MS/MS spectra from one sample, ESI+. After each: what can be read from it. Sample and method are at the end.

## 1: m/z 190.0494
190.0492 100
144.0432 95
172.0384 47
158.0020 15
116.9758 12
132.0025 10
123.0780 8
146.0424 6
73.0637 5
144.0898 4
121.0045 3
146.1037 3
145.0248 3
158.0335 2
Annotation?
C10H8NO3+; most likely C10H7NO3 as [M+H]+. No structure assigned. Retention time: 77 s.
Assigned peaks: 190.0492: C10H8NO3+ precursor; 172.0384: C10H6NO2+ (loss of H2O); 144.0432: C9H6NO+ (loss of CH2O2)
Ranked candidates for C10H7NO3 [M+H]+: Kynurenic acid, O=C(O)c1cc(=O)c2ccccc2[nH]1, p=34%; none of these, p=66%

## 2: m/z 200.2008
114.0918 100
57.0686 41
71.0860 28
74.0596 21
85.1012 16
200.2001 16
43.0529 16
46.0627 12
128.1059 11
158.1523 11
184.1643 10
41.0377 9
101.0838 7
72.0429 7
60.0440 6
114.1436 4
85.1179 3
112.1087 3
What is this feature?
C12H26NO+; most likely C12H25NO as [M+H]+. No structure assigned. Retention time: 145 s.
Assigned peaks: 200.2001: C12H26NO+ precursor; 158.1523: C9H20NO+ (loss of C3H6); 128.1059: C7H14NO+ (loss of C5H12); 114.0918: C6H12NO+ (loss of C6H14); 85.1012: C6H13+; 74.0596: C3H8NO+; 71.0860: C5H11+; 60.0440: C2H6NO+; 57.0686: C4H9+; 43.0529: C3H7+; 41.0377: C3H5+

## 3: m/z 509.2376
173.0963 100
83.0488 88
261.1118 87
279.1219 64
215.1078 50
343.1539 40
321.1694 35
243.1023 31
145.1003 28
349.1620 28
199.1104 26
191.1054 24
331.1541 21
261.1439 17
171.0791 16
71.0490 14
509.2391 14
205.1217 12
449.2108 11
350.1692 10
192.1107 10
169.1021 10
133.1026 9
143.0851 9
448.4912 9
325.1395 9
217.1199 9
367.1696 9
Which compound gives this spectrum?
C26H37O10+; most likely C26H36O10 as [M+H]+. No structure assigned. Retention time: 156 s.
Assigned peaks: 509.2391: C26H37O10+ precursor; 349.1620: C19H25O6+; 343.1539: C20H23O5+; 331.1541: C19H23O5+; 321.1694: C18H25O5+; 279.1219: C15H19O5+; 261.1118: C15H17O4+; 243.1023: C15H15O3+; 205.1217: C13H17O2+; 199.1104: C14H15O+; 191.1054: C12H15O2+; 173.0963: C12H13O+; 171.0791: C12H11O+; 145.1003: C11H13+; 143.0851: C11H11+; 83.0488: C5H7O+; 71.0490: C4H7O+

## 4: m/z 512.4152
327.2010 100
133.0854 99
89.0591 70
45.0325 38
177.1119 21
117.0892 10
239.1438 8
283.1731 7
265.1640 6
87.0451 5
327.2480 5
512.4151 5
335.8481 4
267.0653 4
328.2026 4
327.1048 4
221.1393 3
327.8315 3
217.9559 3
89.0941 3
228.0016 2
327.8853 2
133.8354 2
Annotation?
C26H58NO8+; most likely C26H54O8 as [M+NH4]+. No structure assigned. Retention time: 209 s.
Assigned peaks: 512.4151: C26H58NO8+ precursor; 327.2010: C14H31O8+; 283.1731: C12H27O7+; 265.1640: C12H25O6+; 177.1119: C8H17O4+; 133.0854: C6H13O3+; 89.0591: C4H9O2+; 45.0325: C2H5O+
Ranked candidates for C26H54O8 [M+NH4]+: Dodecylheptaglycol, CCCCCCCCCCCCOCCOCCOCCOCCOCCOCCOCCO, p=28%; CCCCCCCCCCC(C)OCCOCCOCCOCCOCCOCCOCCO (in silico), p=5%; none of these, p=67%

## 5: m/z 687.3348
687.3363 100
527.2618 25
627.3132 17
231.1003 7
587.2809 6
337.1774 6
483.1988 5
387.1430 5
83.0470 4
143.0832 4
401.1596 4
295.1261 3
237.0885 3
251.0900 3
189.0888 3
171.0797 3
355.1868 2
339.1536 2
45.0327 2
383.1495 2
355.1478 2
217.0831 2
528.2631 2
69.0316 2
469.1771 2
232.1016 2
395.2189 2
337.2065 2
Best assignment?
C35H52NaO12+; most likely C35H52O12 as [M+Na]+. No structure assigned. Class: Carboxylic acids and derivatives. Retention time: 269 s.
Assigned peaks: 687.3363: C35H52NaO12+ precursor; 627.3132: C33H48NaO10+ (loss of C2H4O2); 483.1988: C25H32NaO8+; 401.1596: C22H25O7+; 355.1478: C28H19+; 339.1536: C19H24NaO4+; 237.0885: C14H14NaO2+; 231.1003: C14H15O3+; 217.0831: C11H14NaO3+; 189.0888: C10H14NaO2+; 171.0797: C12H11O+; 83.0470: C3H8NaO+; 69.0316: C2H6NaO+; 45.0327: C2H5O+
Ranked candidates for C35H52O12 [M+Na]+: CC=C(C)C(=O)OC1C(C)=C2C(C1OC(=O)CCCCCCC)C(C)(OC(C)=O)CC(OC(=O)C(C)CC)C1(O)C2OC(=O)C1(C)O, p=21%; CC=C(C)C(=O)OC1C(C)=C2C(C1OC(=O)CCCC(C)CC)C(C)(OC(C)=O)CC(OC(=O)C(C)CC)C1(O)C2OC(=O)C1(C)O, p=7%; CC=C(C)C(=O)OC1C(C)=C2C(C1OC(=O)CCCCC(C)C)C(C)(OC(C)=O)CC(OC(=O)C(C)CC)C1(O)C2OC(=O)C1(C)O, p=3%; none of these, p=69%

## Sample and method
Source: Thapsia garganica
Preparation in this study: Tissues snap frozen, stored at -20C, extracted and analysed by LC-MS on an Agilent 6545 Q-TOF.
Dataset: Thapsia Chemical Defense
Keywords: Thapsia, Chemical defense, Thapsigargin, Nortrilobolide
